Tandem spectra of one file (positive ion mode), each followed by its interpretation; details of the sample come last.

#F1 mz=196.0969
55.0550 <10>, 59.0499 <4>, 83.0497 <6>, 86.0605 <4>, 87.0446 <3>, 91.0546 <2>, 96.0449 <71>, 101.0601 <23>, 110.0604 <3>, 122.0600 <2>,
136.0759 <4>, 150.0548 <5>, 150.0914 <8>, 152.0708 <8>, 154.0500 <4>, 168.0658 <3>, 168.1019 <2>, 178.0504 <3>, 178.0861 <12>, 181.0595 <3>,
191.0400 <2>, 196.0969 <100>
Peaks explained: 178.0861 C10H12NO2+, 101.0601 C5H9O2+, 96.0449 C5H6NO+. Composition C10H14NO3+; not identified further. (p = 0.99). Retention time: 0.5 min.
Structure candidates for C10H13NO3 [M+H]+, most likely first: 13% 5-(4-oxo-1-pyridinyl)pentanoic acid, O=C(O)CCCCn1ccc(=O)cc1 | 3% O=C([O-])CCCC[n+]1cccc(O)c1 (in silico) | 84% other

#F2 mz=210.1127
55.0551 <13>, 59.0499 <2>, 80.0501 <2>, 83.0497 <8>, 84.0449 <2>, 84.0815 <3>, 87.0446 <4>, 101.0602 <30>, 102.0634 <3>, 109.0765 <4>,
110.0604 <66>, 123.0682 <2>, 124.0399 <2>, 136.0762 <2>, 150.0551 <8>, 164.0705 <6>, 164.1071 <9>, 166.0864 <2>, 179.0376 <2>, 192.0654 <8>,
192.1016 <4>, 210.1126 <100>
Fragments: 164.1071 C10H14NO+, 110.0604 C6H8NO+, 101.0602 C5H9O2+, 55.0551 C4H7+. Composition C11H16NO3+; not identified further. (p = 0.99). Retention time: 0.4 min.

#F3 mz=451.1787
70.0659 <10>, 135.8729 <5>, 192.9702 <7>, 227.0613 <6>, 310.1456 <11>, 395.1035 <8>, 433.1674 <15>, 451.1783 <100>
No confident match or formula. Retention time: 1.2 min.

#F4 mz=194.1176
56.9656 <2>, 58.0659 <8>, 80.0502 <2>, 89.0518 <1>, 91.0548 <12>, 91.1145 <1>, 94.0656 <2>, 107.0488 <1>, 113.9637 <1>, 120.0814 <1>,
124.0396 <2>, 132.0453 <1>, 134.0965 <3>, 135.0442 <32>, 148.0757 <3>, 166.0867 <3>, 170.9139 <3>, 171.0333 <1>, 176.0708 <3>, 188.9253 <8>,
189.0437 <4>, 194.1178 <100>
C11H16NO2+; most likely C11H15NO2 as [M+H]+. No structure assigned. (p = 0.91). Retention time: 0.7 min.

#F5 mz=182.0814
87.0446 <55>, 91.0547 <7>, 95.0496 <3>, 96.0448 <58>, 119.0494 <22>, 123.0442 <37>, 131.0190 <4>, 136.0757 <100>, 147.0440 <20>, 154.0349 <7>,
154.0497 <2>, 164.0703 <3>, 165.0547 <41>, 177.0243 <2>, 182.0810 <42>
C9H11NO3, [M+H]+: Tyrosine or an isomer (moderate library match). NC(Cc1ccc(O)cc1)C(=O)O. Retention time: 0.4 min.

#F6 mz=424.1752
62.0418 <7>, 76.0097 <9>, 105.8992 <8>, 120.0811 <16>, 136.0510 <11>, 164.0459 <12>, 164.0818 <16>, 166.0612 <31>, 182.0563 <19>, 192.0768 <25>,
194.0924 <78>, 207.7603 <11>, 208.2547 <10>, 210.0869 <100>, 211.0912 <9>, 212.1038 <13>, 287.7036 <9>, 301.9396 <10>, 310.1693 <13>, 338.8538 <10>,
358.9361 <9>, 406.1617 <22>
Unassigned. Retention time: 1.6 min.

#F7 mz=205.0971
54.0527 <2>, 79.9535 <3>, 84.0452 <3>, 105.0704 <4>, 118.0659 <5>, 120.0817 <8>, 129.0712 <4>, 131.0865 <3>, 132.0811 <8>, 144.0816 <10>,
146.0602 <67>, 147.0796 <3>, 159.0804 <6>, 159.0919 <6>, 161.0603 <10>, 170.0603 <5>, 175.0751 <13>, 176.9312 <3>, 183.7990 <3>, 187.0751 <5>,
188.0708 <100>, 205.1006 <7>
Assigned ions: 188.0708 C11H10NO2+, 146.0602 C9H8NO+, 144.0816 C10H10N+, 132.0811 C9H10N+. Level 2: Tryptophan | C11H12N2O2 | [M+H]+ | NC(Cc1c[nH]c2ccccc12)C(=O)O Could also be O=C(O)CNCc1c[nH]c2ccccc12. Retention time: 1.0 min.

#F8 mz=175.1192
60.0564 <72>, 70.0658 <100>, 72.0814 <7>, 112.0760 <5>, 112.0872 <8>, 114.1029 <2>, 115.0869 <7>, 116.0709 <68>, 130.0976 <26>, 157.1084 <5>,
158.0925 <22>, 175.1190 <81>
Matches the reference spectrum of Arginine. Formula C6H14N4O2, ion [M+H]+, structure N=C(N)NCCCC(N)C(=O)O. Retention time: 0.3 min.

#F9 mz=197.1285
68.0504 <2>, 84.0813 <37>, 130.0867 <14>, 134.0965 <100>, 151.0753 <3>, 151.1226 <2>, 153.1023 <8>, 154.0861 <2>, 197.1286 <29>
Composition C10H17N2O2+; not identified further. (p = 1.00). Retention time: 1.2 min.

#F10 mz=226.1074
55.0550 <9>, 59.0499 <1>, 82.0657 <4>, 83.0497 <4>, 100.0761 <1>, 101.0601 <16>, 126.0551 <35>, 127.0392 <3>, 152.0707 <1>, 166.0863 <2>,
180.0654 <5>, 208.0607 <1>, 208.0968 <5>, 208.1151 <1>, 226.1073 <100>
C11H16NO4+; most likely C11H15NO4 as [M+H]+. No structure assigned. (p = 0.94). Retention time: 0.6 min.
Structure candidates for C11H15NO4 [M+H]+, most likely first: 17% 5-(3-hydroxy-2-methyl-4-oxo-1-pyridinyl)pentanoic acid, Cc1c(O)c(=O)ccn1CCCCC(=O)O | 6% Cc1cc(O)cc(=O)n1CCCCC(=O)O (in silico) | 77% other

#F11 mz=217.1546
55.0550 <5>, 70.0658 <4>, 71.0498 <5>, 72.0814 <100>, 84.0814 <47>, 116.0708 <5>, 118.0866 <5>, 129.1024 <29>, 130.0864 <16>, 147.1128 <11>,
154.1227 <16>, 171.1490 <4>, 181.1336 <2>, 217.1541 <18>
C10H21N2O3+; most likely C10H20N2O3 as [M+H]+. No structure assigned. Likely class: Carboxylic acids and derivatives. (p = 0.97). Retention time: 0.4 min.

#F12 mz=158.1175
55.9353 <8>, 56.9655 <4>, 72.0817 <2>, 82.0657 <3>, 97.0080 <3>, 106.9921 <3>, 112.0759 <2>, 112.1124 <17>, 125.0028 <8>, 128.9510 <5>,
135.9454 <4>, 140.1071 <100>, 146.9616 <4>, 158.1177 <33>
Main product ions: 140.1071 C8H14NO+, 112.1124 C7H14N+. Composition C8H16NO2+; not identified further. (p = 1.00). Retention time: 1.0 min.

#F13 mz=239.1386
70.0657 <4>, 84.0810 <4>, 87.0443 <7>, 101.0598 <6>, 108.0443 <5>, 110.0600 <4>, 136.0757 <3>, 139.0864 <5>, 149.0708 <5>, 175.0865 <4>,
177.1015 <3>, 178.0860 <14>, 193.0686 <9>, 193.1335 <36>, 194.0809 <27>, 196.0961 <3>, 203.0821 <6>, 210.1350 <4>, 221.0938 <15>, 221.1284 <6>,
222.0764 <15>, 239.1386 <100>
Composition C12H19N2O3+; not identified further. (p = 0.99). Retention time: 0.7 min.
Structure candidates for C12H18N2O3 [M+H]+, most likely first: 35% NCCCNC(Cc1ccc(O)cc1)C(=O)O | 7% 6-amino-2-(4-hydroxyanilino)hexanoic acid, NCCCCC(Nc1ccc(O)cc1)C(=O)O | 58% other

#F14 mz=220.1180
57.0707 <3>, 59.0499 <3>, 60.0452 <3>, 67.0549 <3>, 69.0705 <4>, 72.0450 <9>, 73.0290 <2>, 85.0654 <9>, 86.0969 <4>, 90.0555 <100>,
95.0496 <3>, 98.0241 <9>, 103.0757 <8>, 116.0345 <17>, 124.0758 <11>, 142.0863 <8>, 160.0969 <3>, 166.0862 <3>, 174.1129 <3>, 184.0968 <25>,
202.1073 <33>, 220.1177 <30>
Assigned ions: 202.1073 C9H16NO4+, 184.0968 C9H14NO3+, 124.0758 C7H10NO+, 116.0345 C4H6NO3+, 90.0555 C3H8NO2+, 72.0450 C3H6NO+. Neutral formula C9H17NO5 ([M+H]+); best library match pantothenic acid, SMILES CC(C)(CO)C(O)C(=O)NCCC(=O)O. Retention time: 0.5 min.

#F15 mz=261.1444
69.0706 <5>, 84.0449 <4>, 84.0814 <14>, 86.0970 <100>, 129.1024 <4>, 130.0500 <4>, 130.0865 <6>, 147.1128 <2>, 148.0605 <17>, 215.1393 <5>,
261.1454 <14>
Leu-Glu, C11H20N2O5, [M+H]+, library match (level 2). SMILES CC(C)CC(N)C(=O)NC(CCC(=O)O)C(=O)O A positional isomer or stereoisomer could give the same spectrum. Class: Organic acids and derivatives / Carboxylic acids and derivatives. Retention time: 0.4 min.

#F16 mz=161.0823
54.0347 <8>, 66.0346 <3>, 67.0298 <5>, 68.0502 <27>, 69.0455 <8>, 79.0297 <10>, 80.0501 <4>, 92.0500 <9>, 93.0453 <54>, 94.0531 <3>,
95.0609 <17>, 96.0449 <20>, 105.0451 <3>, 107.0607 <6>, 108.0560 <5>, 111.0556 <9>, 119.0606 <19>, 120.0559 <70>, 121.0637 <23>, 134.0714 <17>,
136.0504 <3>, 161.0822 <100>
Fragments: 120.0559 C6H6N3+, 119.0606 C7H7N2+, 93.0453 C5H5N2+, 68.0502 C4H6N+. Composition C8H9N4+; not identified further. (p = 1.00). Retention time: 0.0 min.

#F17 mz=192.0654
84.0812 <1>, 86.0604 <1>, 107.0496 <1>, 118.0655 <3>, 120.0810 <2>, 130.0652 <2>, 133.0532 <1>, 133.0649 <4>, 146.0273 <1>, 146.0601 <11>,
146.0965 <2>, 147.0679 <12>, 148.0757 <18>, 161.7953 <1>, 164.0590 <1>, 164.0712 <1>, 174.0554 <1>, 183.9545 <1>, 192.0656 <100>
C10H10NO3+; most likely C10H9NO3 as [M+H]+. No structure assigned. (p = 0.95). Retention time: 0.8 min.

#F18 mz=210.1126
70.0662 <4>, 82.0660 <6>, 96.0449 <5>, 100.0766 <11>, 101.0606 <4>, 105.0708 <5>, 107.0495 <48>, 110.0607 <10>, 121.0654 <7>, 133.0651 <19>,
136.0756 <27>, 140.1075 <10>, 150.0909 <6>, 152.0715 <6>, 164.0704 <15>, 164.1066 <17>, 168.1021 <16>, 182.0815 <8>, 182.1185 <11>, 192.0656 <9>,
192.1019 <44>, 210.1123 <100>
C11H16NO3+; most likely C11H15NO3 as [M+H]+. No structure assigned. (p = 0.71). Retention time: 0.9 min.

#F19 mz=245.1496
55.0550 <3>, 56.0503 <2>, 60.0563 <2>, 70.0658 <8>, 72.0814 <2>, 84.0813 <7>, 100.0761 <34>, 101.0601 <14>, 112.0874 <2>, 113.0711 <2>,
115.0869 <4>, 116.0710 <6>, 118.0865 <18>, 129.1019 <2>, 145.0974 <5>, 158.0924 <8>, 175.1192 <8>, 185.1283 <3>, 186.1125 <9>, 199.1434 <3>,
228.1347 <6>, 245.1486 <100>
C11H21N2O4+; most likely C11H20N2O4 as [M+H]+. No structure assigned. (p = 0.82). Retention time: 0.5 min.

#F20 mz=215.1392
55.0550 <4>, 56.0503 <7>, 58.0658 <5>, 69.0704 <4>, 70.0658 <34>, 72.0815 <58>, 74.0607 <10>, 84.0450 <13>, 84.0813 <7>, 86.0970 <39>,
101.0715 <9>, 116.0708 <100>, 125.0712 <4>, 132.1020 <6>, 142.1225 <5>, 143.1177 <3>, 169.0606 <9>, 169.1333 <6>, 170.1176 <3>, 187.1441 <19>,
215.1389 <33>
[M+H]+ of C10H18N2O3. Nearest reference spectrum Valylproline, C(=O)(C(N)C(C)C)N1CCCC1C(=O)O; the fit is partial, so an isomer is as likely. Belongs to Organic acids and derivatives > Carboxylic acids and derivatives. Retention time: 0.5 min.

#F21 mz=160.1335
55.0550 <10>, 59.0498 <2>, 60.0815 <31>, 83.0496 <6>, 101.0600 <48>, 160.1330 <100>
Peaks explained: 101.0600 C5H9O2+, 60.0815 C3H10N+. Composition C8H18NO2+; not identified further. (p = 1.00). Retention time: 0.3 min.

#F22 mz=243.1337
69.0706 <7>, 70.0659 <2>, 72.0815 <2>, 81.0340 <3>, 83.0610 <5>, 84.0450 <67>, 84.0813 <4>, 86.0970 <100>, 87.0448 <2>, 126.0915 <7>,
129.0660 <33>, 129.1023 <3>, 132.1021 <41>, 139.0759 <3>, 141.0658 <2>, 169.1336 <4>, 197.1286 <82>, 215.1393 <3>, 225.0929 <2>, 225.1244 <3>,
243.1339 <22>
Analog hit: Pyroglutamylvaline | CC(C)C(NC(=O)C1CCC(=O)N1)C(=O)O | [M+H]+ | delta +14.0157 | +CH2. Likely C11H18N2O4, observed as [M+H]+. Most simply one more CH2 (methylated form or homolog), position undetermined. Treat the relationship as a lead only. Retention time: 0.5 min.

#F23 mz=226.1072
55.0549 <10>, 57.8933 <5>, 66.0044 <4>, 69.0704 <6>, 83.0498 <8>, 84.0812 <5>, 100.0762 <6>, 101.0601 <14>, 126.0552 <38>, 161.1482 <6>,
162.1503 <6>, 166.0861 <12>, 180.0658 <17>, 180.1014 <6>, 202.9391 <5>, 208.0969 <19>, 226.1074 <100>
Fragment formulas: 208.0969 C11H14NO3+, 180.0658 C9H10NO3+, 166.0861 C9H12NO2+, 126.0552 C6H8NO2+, 101.0601 C5H9O2+, 55.0549 C4H7+. C11H16NO4+; most likely C11H15NO4 as [M+H]+. No structure assigned. (p = 0.90). Retention time: 1.4 min.
Structure candidates for C11H15NO4 [M+H]+, most likely first: 4% 5-(3-hydroxy-2-methyl-4-oxo-1-pyridinyl)pentanoic acid, Cc1c(O)c(=O)ccn1CCCCC(=O)O | 4% Cc1cc(O)cc(=O)n1CCCCC(=O)O (in silico) | 3% 4-(3,4-dimethyl-2,5-dioxopyrrol-1-yl)pentanoic acid, CC1=C(C)C(=O)N(C(C)CCC(=O)O)C1=O | 89% other

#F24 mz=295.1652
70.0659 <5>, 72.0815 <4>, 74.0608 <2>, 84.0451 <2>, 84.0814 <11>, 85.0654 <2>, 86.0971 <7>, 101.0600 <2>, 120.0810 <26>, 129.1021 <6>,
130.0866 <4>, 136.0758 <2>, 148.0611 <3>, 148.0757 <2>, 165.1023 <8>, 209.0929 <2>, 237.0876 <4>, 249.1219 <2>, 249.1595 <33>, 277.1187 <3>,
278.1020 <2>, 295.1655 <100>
Ion formula probably C15H23N2O4+. (p = 0.78). Retention time: 0.5 min.

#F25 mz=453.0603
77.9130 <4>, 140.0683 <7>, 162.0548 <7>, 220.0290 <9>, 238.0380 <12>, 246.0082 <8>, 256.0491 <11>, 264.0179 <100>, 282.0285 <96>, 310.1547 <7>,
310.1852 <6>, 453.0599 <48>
Unassigned. Retention time: 1.5 min.

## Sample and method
Organism: Homo sapiens
Mass spectrometer: Q Exactive
Study design: Pilot study of an anti-inflammatory diet in patients with active rheumatoid arthritis. Plasma and fecal samples were collected from each patient at three time points (T1, T2, T3) during the diet. Food items and blanks were also run.
Extract: methanol-water (1:1)
Clinical group: rheumatoid arthritis
Treatment: anti-inflammatory diet
Time: visit T1
Method: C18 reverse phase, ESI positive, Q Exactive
Material: feces
Data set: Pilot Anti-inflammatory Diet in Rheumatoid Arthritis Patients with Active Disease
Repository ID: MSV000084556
